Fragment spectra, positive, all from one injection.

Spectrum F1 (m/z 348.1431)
> pic 67.0542 intensité 187 (C5H7+)
> pic 79.0541 intensité 217 (C6H7+)
> pic 81.0333 intensité 248 (C5H5O+)
> pic 81.0697 intensité 281 (C6H9+)
> pic 83.0489 intensité 234 (C5H7O+)
> pic 91.0540 intensité 411 (C7H7+)
> pic 93.0332 intensité 71 (C6H5O+)
> pic 95.0489 intensité 489 (C6H7O+)
> pic 107.0489 intensité 85 (C7H7O+)
> pic 109.0646 intensité 162 (C7H9O+)
> pic 119.0490 intensité 241 (C8H7O+)
> pic 123.0442 intensité 78 (C7H7O2+)
> pic 123.0546 intensité 74
> pic 124.0390 intensité 237 (C6H6NO2+)
> pic 137.0594 intensité 79 (C8H9O2+)
> pic 147.0437 intensité 84 (C9H7O2+)
> pic 330.1321 intensité 111 (C18H20NO5+ (loss of H2O))
> pic 348.1412 intensité 999 (precursor)
Identity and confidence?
Composition C18H22NO6+; not identified further. Confidence 0.96. tR 0.5 min.

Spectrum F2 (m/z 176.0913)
> pic 58.0653 intensité 156 (C3H8N+)
> pic 72.0442 intensité 74 (C3H6NO+)
> pic 74.0599 intensité 43 (C3H8NO+)
> pic 87.0438 intensité 51 (C4H7O2+ (loss of C3H7NO2))
> pic 90.0547 intensité 59 (C3H8NO2+ (loss of C4H6O2))
> pic 91.0540 intensité 63
> pic 101.0595 intensité 63 (C5H9O2+ (loss of C2H5NO2))
> pic 102.0547 intensité 336 (C4H8NO2+ (loss of C3H6O2))
> pic 104.0703 intensité 105 (C4H10NO2+ (loss of C3H4O2))
> pic 105.0695 intensité 39
> pic 119.0851 intensité 44
> pic 125.0022 intensité 61
> pic 126.0546 intensité 96 (C6H8NO2+ (loss of CH6O2))
> pic 131.0852 intensité 40
> pic 144.0651 intensité 999 (C6H10NO3+ (loss of CH4O))
> pic 147.0801 intensité 54
> pic 149.0593 intensité 39
> pic 160.0515 intensité 46
Best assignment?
Likely formula C7H13NO4 ([M+H]+, ion C7H14NO4+). Confidence 0.91. tR 0.6 min.

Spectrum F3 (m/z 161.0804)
> pic 55.0544 intensité 173 (C4H7+)
> pic 69.0698 intensité 594 (C5H9+ (loss of C2H4O4))
> pic 72.0806 intensité 114
> pic 79.0540 intensité 340 (C6H7+ (loss of CH6O4))
> pic 81.0697 intensité 258 (C6H9+ (loss of CH4O4))
> pic 83.0489 intensité 145 (C5H7O+ (loss of C2H6O3))
> pic 86.0597 intensité 217
> pic 95.0489 intensité 84 (C6H7O+ (loss of CH6O3))
> pic 97.0645 intensité 999 (C6H9O+ (loss of CH2O2 + H2O))
> pic 101.0231 intensité 420 (C4H5O3+ (loss of C3H8O))
> pic 101.0595 intensité 120 (C5H9O2+ (loss of C2H4O2))
> pic 105.0696 intensité 173
> pic 107.0488 intensité 106 (C7H7O+ (loss of 3 H2O))
> pic 125.0174 intensité 76
> pic 125.0593 intensité 634 (C7H9O2+ (loss of 2 H2O))
> pic 133.0644 intensité 117
> pic 134.0596 intensité 117
> pic 143.0698 intensité 65 (C7H11O3+ (loss of H2O))
What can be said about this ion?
Likely formula C7H12O4 ([M+H]+, ion C7H13O4+). Confidence 0.94. tR 0.7 min.

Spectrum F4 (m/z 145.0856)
> pic 67.0542 intensité 114 (C5H7+ (loss of C2H6O3))
> pic 69.0334 intensité 64 (C4H5O+ (loss of C3H8O2))
> pic 69.0698 intensité 33
> pic 79.0540 intensité 79 (C6H7+ (loss of CH6O3))
> pic 81.0697 intensité 999 (C6H9+ (loss of CH2O2 + H2O))
> pic 82.0730 intensité 56
> pic 83.0489 intensité 74 (C5H7O+ (loss of C2H6O2))
> pic 85.0282 intensité 24
> pic 85.0646 intensité 289 (C5H9O+ (loss of C2H4O2))
> pic 109.0645 intensité 208 (C7H9O+ (loss of 2 H2O))
> pic 121.9658 intensité 28
> pic 122.0188 intensité 45
> pic 127.0750 intensité 172 (C7H11O2+ (loss of H2O))
What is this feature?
Composition C7H13O3+; not identified further. Confidence 1.00. tR 0.9 min.

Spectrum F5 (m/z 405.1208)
> pic 125.0342 intensité 95 (C5H5N2O2+)
> pic 130.0648 intensité 999 (C9H8N+)
> pic 157.0749 intensité 151 (C10H9N2+)
> pic 158.0597 intensité 307 (C10H8NO+)
> pic 174.0363 intensité 84 (C10H8NS+)
> pic 183.0548 intensité 234
> pic 185.0702 intensité 123
> pic 199.0172 intensité 123
> pic 203.0474 intensité 116 (C7H11N2O3S+)
> pic 211.0494 intensité 130
> pic 225.0654 intensité 165
> pic 227.0117 intensité 87
> pic 241.0273 intensité 167
> pic 242.0919 intensité 216 (C13H12N3O2+)
> pic 258.0531 intensité 169
> pic 284.1024 intensité 744 (C15H14N3O3+)
> pic 289.0638 intensité 351 (C14H13N2O3S+)
> pic 369.2009 intensité 85
Identity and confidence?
Likely formula C18H20N4O5S ([M+H]+, ion C18H21N4O5S+). Confidence 0.95. tR 1.3 min.

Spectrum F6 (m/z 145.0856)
> pic 57.0700 intensité 56 (C4H9+ (loss of C3H4O3))
> pic 67.0542 intensité 101 (C5H7+ (loss of C2H6O3))
> pic 69.0334 intensité 108 (C4H5O+ (loss of C3H8O2))
> pic 79.0178 intensité 40
> pic 79.0540 intensité 81 (C6H7+ (loss of CH6O3))
> pic 80.0574 intensité 39
> pic 81.0697 intensité 999 (C6H9+ (loss of CH2O2 + H2O))
> pic 82.0731 intensité 78
> pic 83.0489 intensité 123 (C5H7O+ (loss of C2H6O2))
> pic 85.0646 intensité 340 (C5H9O+ (loss of C2H4O2))
> pic 109.0646 intensité 254 (C7H9O+ (loss of 2 H2O))
> pic 117.0696 intensité 76
> pic 118.0650 intensité 41
> pic 121.9658 intensité 43
> pic 122.0189 intensité 131
> pic 126.0626 intensité 31
> pic 127.0751 intensité 329 (C7H11O2+ (loss of H2O))
> pic 145.0856 intensité 40 (precursor)
What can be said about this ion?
Likely formula C7H12O3 ([M+H]+, ion C7H13O3+). Confidence 0.96. tR 1.7 min.

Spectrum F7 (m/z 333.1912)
> pic 130.0649 intensité 999 (C9H8N+)
> pic 131.0682 intensité 129
> pic 171.0217 intensité 55
> pic 176.0523 intensité 161
> pic 177.0557 intensité 89
> pic 183.0548 intensité 45 (C11H7N2O+)
> pic 225.0659 intensité 43
> pic 242.0913 intensité 75
> pic 243.0950 intensité 63
> pic 267.0728 intensité 46
> pic 268.0792 intensité 43
> pic 270.0416 intensité 107
> pic 284.1024 intensité 230
> pic 285.1054 intensité 212
> pic 288.0522 intensité 144
> pic 288.1335 intensité 378 (C15H18N3O3+ (loss of C2H7N))
> pic 293.0575 intensité 154
> pic 311.0685 intensité 39
Annotation?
Likely formula C17H21N3O3 ([M+NH4]+, ion C17H25N4O3+). Confidence 0.99. tR 2.2 min.

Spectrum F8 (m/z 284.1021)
> pic 56.9649 intensité 152
> pic 118.0649 intensité 299 (C8H8N+)
> pic 125.0342 intensité 329 (C5H5N2O2+)
> pic 130.0648 intensité 140 (C9H8N+)
> pic 155.0599 intensité 119 (C10H7N2+)
> pic 157.0756 intensité 367 (C10H9N2+)
> pic 183.0548 intensité 460 (C11H7N2O+)
> pic 185.0706 intensité 351 (C11H9N2O+ (loss of C4H5NO2))
> pic 211.0497 intensité 338 (C12H7N2O2+ (loss of C3H7NO))
> pic 215.0220 intensité 191
> pic 225.0652 intensité 333 (C13H9N2O2+ (loss of C2H5NO))
> pic 233.0327 intensité 243
> pic 241.0831 intensité 193 (C13H11N3O2+•)
> pic 242.0920 intensité 532 (C13H12N3O2+ (loss of C2H2O))
> pic 265.1404 intensité 116
> pic 266.0910 intensité 162 (C15H12N3O2+ (loss of H2O))
> pic 267.0751 intensité 168 (C15H11N2O3+ (loss of NH3))
> pic 284.1023 intensité 999 (precursor)
Which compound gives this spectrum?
Composition C15H14N3O3+; not identified further. Confidence 1.00. tR 2.2 min.

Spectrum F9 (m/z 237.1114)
> pic 91.0540 intensité 247 (C7H7+)
> pic 93.0697 intensité 348 (C7H9+)
> pic 95.0489 intensité 417 (C6H7O+)
> pic 109.0645 intensité 229 (C7H9O+)
> pic 121.0645 intensité 999 (C8H9O+)
> pic 131.0852 intensité 275 (C10H11+)
> pic 133.0645 intensité 195 (C9H9O+)
> pic 135.0801 intensité 199 (C9H11O+)
> pic 137.0594 intensité 270
> pic 145.1008 intensité 233 (C11H13+ (loss of C2H4O4))
> pic 147.0800 intensité 401 (C10H11O+ (loss of C3H6O3))
> pic 159.0801 intensité 212 (C11H11O+ (loss of C2H6O3))
> pic 173.0956 intensité 315 (C12H13O+ (loss of CH2O2 + H2O))
> pic 177.0905 intensité 201 (C11H13O2+ (loss of C2H4O2))
> pic 191.1061 intensité 217 (C12H15O2+ (loss of CH2O2))
> pic 201.0906 intensité 351 (C13H13O2+ (loss of 2 H2O))
> pic 219.1010 intensité 663 (C13H15O3+ (loss of H2O))
> pic 237.1108 intensité 616 (precursor)
Identity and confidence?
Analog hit: a known compound | CC1C(=O)OC2C3=C(CO)C(=O)C=CC3(C)CCC12 | [M+H]+ | delta -26.0157 | -C2H2. 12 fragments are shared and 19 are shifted. Formula C13H16O4, [M+H]+. The scaffold is a hypothesis. tR 2.3 min.

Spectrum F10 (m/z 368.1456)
> pic 67.0540 intensité 45 (C5H7+)
> pic 71.0489 intensité 61 (C4H7O+)
> pic 79.0539 intensité 50 (C6H7+)
> pic 81.0696 intensité 52 (C6H9+)
> pic 85.0281 intensité 46 (C4H5O2+)
> pic 93.0696 intensité 97 (C7H9+)
> pic 95.0851 intensité 45 (C7H11+)
> pic 105.0698 intensité 84 (C8H9+)
> pic 124.0390 intensité 122 (C6H6NO2+)
> pic 144.1016 intensité 134 (C7H14NO2+)
> pic 146.0209 intensité 153 (C6H5NNaO2+)
> pic 158.0572 intensité 313 (C8H9NNaO+)
> pic 189.0882 intensité 393 (C10H14NaO2+)
> pic 245.1141 intensité 273 (C13H18NaO3+)
> pic 259.0482 intensité 49
> pic 284.1646 intensité 84 (C18H22NO2+ (loss of CHNaO3))
> pic 324.1557 intensité 102 (C18H23NNaO3+ (loss of CO2))
> pic 368.1451 intensité 999 (precursor)
What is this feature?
Likely formula C19H23NO5 ([M+Na]+, ion C19H23NNaO5+). Confidence 0.95. tR 2.4 min.

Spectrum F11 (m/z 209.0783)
> pic 67.0541 intensité 96 (C5H7+)
> pic 71.0490 intensité 184 (C4H7O+)
> pic 79.0540 intensité 206 (C6H7+)
> pic 81.0696 intensité 999 (C6H9+)
> pic 83.0489 intensité 91 (C5H7O+)
> pic 93.0696 intensité 142 (C7H9+)
> pic 95.0852 intensité 158 (C7H11+)
> pic 97.0645 intensité 130 (C6H9O+)
> pic 105.0696 intensité 100 (C8H9+)
> pic 107.0852 intensité 175 (C8H11+)
> pic 121.1008 intensité 84
> pic 131.0851 intensité 124
> pic 135.0800 intensité 78 (C9H11O+ (loss of H3NaO3))
> pic 145.1007 intensité 104
> pic 149.0957 intensité 140
> pic 149.1320 intensité 82
> pic 191.1426 intensité 136
> pic 209.0780 intensité 326 (precursor)
What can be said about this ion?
Composition C9H14NaO4+; not identified further. Another ion of the same compound would help confirm this. Confidence 0.90. tR 2.4 min.

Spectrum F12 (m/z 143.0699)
> pic 57.0336 intensité 84 (C3H5O+ (loss of C4H6O2))
> pic 69.0334 intensité 149 (C4H5O+ (loss of C3H6O2))
> pic 69.0698 intensité 219 (C5H9+ (loss of C2H2O3))
> pic 79.0177 intensité 92
> pic 79.0540 intensité 966 (C6H7+ (loss of CH2O2 + H2O))
> pic 80.0573 intensité 46
> pic 81.0697 intensité 563 (C6H9+ (loss of CH2O3))
> pic 83.0489 intensité 310 (C5H7O+ (loss of C2H4O2))
> pic 88.0229 intensité 51
> pic 95.0490 intensité 44 (C6H7O+ (loss of CH4O2))
> pic 97.0646 intensité 717 (C6H9O+ (loss of CH2O2))
> pic 107.0488 intensité 180 (C7H7O+ (loss of 2 H2O))
> pic 120.0233 intensité 67
> pic 125.0233 intensité 80
> pic 125.0594 intensité 999 (C7H9O2+ (loss of H2O))
> pic 126.0627 intensité 56
> pic 128.0617 intensité 401
> pic 143.0699 intensité 261 (precursor)
Identity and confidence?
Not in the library, but it fragments like Terrein (CCCC1CC(=O)C(=O)C1=O) offset by -12.0000 = -C. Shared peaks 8, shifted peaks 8. So [M+H]+ of C7H10O3. The link is tentative. tR 2.4 min.

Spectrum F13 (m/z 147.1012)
> pic 55.0180 intensité 56 (C3H3O+ (loss of C4H12O2))
> pic 55.0544 intensité 403 (C4H7+ (loss of C3H8O3))
> pic 67.0543 intensité 33
> pic 69.0698 intensité 346 (C5H9+ (loss of C2H6O3))
> pic 79.0542 intensité 39
> pic 83.0853 intensité 999 (C6H11+ (loss of CH2O2 + H2O))
> pic 84.0885 intensité 51
> pic 87.0802 intensité 129 (C5H11O+ (loss of C2H4O2))
> pic 91.0540 intensité 235
> pic 93.0697 intensité 29
> pic 105.0696 intensité 230
> pic 111.0801 intensité 117 (C7H11O+ (loss of 2 H2O))
> pic 117.0696 intensité 40
> pic 118.0648 intensité 35
> pic 119.0488 intensité 55
> pic 119.0852 intensité 237
> pic 129.0697 intensité 67
> pic 129.0906 intensité 118 (C7H13O2+ (loss of H2O))
What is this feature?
Likely formula C7H14O3 ([M+H]+, ion C7H15O3+). Confidence 0.98. tR 2.4 min.
Chance of each structure for C7H14O3 [M+H]+: 7-hydroxyheptanoic acid, O=C(O)CCCCCCO, p=0.12 | something else, p=0.88

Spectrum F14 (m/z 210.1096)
> pic 70.0650 intensité 62 (C4H8N+)
> pic 71.0490 intensité 81 (C4H7O+)
> pic 79.0540 intensité 181 (C6H7+)
> pic 80.0574 intensité 99
> pic 81.0697 intensité 272 (C6H9+)
> pic 83.0489 intensité 47 (C5H7O+)
> pic 93.0697 intensité 56 (C7H9+)
> pic 97.0645 intensité 57 (C6H9O+)
> pic 105.0696 intensité 64 (C8H9+)
> pic 107.0489 intensité 54 (C7H7O+)
> pic 107.0852 intensité 69 (C8H11+)
> pic 119.0851 intensité 64 (C9H11+ (loss of H6NNaO3))
> pic 133.0645 intensité 67 (C9H9O+ (loss of H8NNaO2))
> pic 147.0800 intensité 81
> pic 151.0750 intensité 168 (C9H11O2+ (loss of H6NNaO))
> pic 175.0748 intensité 111
> pic 193.0853 intensité 166
> pic 210.1096 intensité 999 (precursor)
What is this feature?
Composition C9H17NNaO3+; not identified further. Another ion of the same compound would help confirm this. Confidence 0.93. tR 2.6 min.

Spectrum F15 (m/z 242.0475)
> pic 67.0542 intensité 35
> pic 71.0490 intensité 68 (C4H7O+)
> pic 79.0540 intensité 45 (C6H7+)
> pic 81.0697 intensité 42 (C6H9+)
> pic 83.0489 intensité 43 (C5H7O+)
> pic 93.0696 intensité 47 (C7H9+)
> pic 107.0852 intensité 45 (C8H11+)
> pic 109.0521 intensité 36
> pic 119.0852 intensité 34
> pic 140.0161 intensité 362 (C6H6NOS+)
> pic 154.0316 intensité 546 (C7H8NOS+ (loss of C3H4O3))
> pic 165.0001 intensité 48 (C8H5O2S+ (loss of C2H7NO2))
> pic 182.0265 intensité 999 (C8H8NO2S+ (loss of C2H4O2))
> pic 183.0299 intensité 51
> pic 196.0422 intensité 198 (C9H10NO2S+ (loss of CH2O2))
> pic 200.0370 intensité 392 (C8H10NO3S+ (loss of C2H2O))
> pic 224.0912 intensité 71
> pic 242.0474 intensité 53 (precursor)
Which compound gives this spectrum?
Likely formula C10H11NO4S ([M+H]+, ion C10H12NO4S+). Confidence 0.97. tR 2.6 min.
Chance of each structure for C10H11NO4S [M+H]+: 2-(5-acetamido-2-hydroxyphenyl)sulfanylacetic acid, CC(=O)Nc1ccc(O)c(SCC(=O)O)c1, p=0.15 | CC(=O)Nc1cc(SCC(=O)O)ccc1O (in silico), p=0.09 | something else, p=0.76

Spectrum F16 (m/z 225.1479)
> pic 67.0542 intensité 98 (C5H7+)
> pic 69.0698 intensité 106 (C5H9+)
> pic 71.0490 intensité 184 (C4H7O+)
> pic 79.0540 intensité 523 (C6H7+)
> pic 81.0697 intensité 999 (C6H9+)
> pic 83.0489 intensité 129 (C5H7O+)
> pic 85.0645 intensité 194 (C5H9O+)
> pic 93.0696 intensité 117 (C7H9+)
> pic 95.0489 intensité 118 (C6H7O+)
> pic 97.0646 intensité 202 (C6H9O+)
> pic 105.0696 intensité 88 (C8H9+)
> pic 107.0489 intensité 250 (C7H7O+)
> pic 107.0852 intensité 91 (C8H11+)
> pic 109.0645 intensité 170 (C7H9O+)
> pic 123.0801 intensité 95 (C8H11O+)
> pic 125.0594 intensité 89
> pic 127.0749 intensité 93 (C7H11O2+ (loss of C6H10O))
> pic 207.1375 intensité 87
Best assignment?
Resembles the [M+H]+ spectrum of Jasmonic acid (CCC=CCC1C(=O)CCC1CC(=O)O, m/z 211.1329); the precursor differs by +CH2. 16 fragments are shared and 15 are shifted. Ion C13H21O3+, neutral C13H20O3. The scaffold is a hypothesis. tR 2.6 min.

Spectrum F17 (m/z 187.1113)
> pic 67.0542 intensité 154 (C5H7+)
> pic 79.0541 intensité 129 (C6H7+)
> pic 81.0333 intensité 144 (C5H5O+)
> pic 81.0697 intensité 159 (C6H9+)
> pic 91.0540 intensité 140 (C7H7+ (loss of C6H8O))
> pic 105.0696 intensité 208 (C8H9+ (loss of C5H6O))
> pic 117.0695 intensité 357 (C9H9+ (loss of C4H6O))
> pic 121.0645 intensité 130 (C8H9O+ (loss of C5H6))
> pic 129.0696 intensité 158 (C10H9+ (loss of C3H6O))
> pic 131.0852 intensité 371 (C10H11+ (loss of C3H4O))
> pic 141.0695 intensité 149 (C11H9+ (loss of C2H6O))
> pic 143.0852 intensité 225 (C11H11+ (loss of C2H4O))
> pic 145.0644 intensité 137 (C10H9O+ (loss of C3H6))
> pic 145.1008 intensité 241 (C11H13+ (loss of C2H2O))
> pic 154.0773 intensité 138 (C12H10+•)
> pic 159.1163 intensité 428 (C12H15+ (loss of CO))
> pic 169.1006 intensité 314 (C13H13+ (loss of H2O))
> pic 187.1113 intensité 999 (precursor)
Which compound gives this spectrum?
Composition C13H15O+; not identified further. Confidence 0.99. tR 2.8 min.

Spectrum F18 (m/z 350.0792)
> pic 81.0696 intensité 44 (C6H9+)
> pic 93.0697 intensité 46 (C7H9+)
> pic 100.9690 intensité 46 (C3HO2S+)
> pic 107.0852 intensité 43 (C8H11+)
> pic 118.0648 intensité 440 (C8H8N+)
> pic 127.9797 intensité 71 (C4H2NO2S+)
> pic 144.0441 intensité 386 (C9H6NO+)
> pic 145.9902 intensité 75 (C4H4NO3S+)
> pic 160.0210 intensité 83 (C9H6NS+)
> pic 170.9854 intensité 182 (C5H3N2O3S+)
> pic 188.9960 intensité 999 (C5H5N2O4S+)
> pic 190.0162 intensité 45 (C6H8NO4S+)
> pic 215.0272 intensité 45 (C11H7N2OS+)
> pic 243.0215 intensité 219 (C12H7N2O2S+)
> pic 260.0481 intensité 386 (C12H10N3O2S+ (loss of C3H6O3))
> pic 288.0428 intensité 453 (C13H10N3O3S+ (loss of C2H6O2))
> pic 304.0741 intensité 345 (C14H14N3O3S+ (loss of CH2O2))
> pic 332.0693 intensité 89 (C15H14N3O4S+ (loss of H2O))
Identity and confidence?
Likely formula C15H15N3O5S ([M+H]+, ion C15H16N3O5S+). Confidence 0.85. tR 2.8 min.

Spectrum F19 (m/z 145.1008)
> pic 67.0542 intensité 25 (C5H7+ (loss of C6H6))
> pic 69.0334 intensité 17
> pic 81.0697 intensité 138 (C6H9+ (loss of C5H4))
> pic 83.0489 intensité 15
> pic 85.0645 intensité 38
> pic 91.0540 intensité 64 (C7H7+ (loss of C4H6))
> pic 105.0696 intensité 95 (C8H9+ (loss of C3H4))
> pic 109.0645 intensité 32
> pic 115.0538 intensité 28 (C9H7+ (loss of C2H6))
> pic 117.0695 intensité 309 (C9H9+ (loss of C2H4))
> pic 118.0646 intensité 53
> pic 118.0729 intensité 20
> pic 121.9659 intensité 17
> pic 122.0188 intensité 28
> pic 127.0749 intensité 44
> pic 130.0774 intensité 76 (C10H10+•)
> pic 143.0852 intensité 37
> pic 145.1008 intensité 999 (precursor)
Annotation?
Composition C11H13+; not identified further. Confidence 1.00. tR 2.8 min.

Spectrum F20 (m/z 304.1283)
> pic 67.0542 intensité 39
> pic 79.0540 intensité 101 (C6H7+)
> pic 81.0696 intensité 49 (C6H9+)
> pic 91.0540 intensité 54 (C7H7+)
> pic 93.0696 intensité 125 (C7H9+)
> pic 95.0489 intensité 42 (C6H7O+)
> pic 95.0852 intensité 64 (C7H11+)
> pic 105.0696 intensité 83 (C8H9+)
> pic 113.0593 intensité 517 (C6H9O2+)
> pic 119.0852 intensité 51 (C9H11+)
> pic 121.0645 intensité 38
> pic 130.0648 intensité 999 (C9H8N+)
> pic 131.0682 intensité 59
> pic 131.0848 intensité 47 (C10H11+)
> pic 147.1164 intensité 83 (C11H15+)
> pic 157.1009 intensité 42 (C12H13+)
> pic 175.1112 intensité 60 (C12H15O+)
> pic 304.1269 intensité 82 (precursor)
Annotation?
Likely formula C15H17N3O4 ([M+H]+, ion C15H18N3O4+). Confidence 0.84. tR 2.9 min.

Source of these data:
Species: Alternaria
Instrument: Q Exactive
Material: fungal culture extract
Extract: ethyl acetate
Time: 3 weeks
Method: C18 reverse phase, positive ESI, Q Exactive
Title: Chemical and Genetic Fungal Diversity
Keywords: LCMS, ALTERNARIA
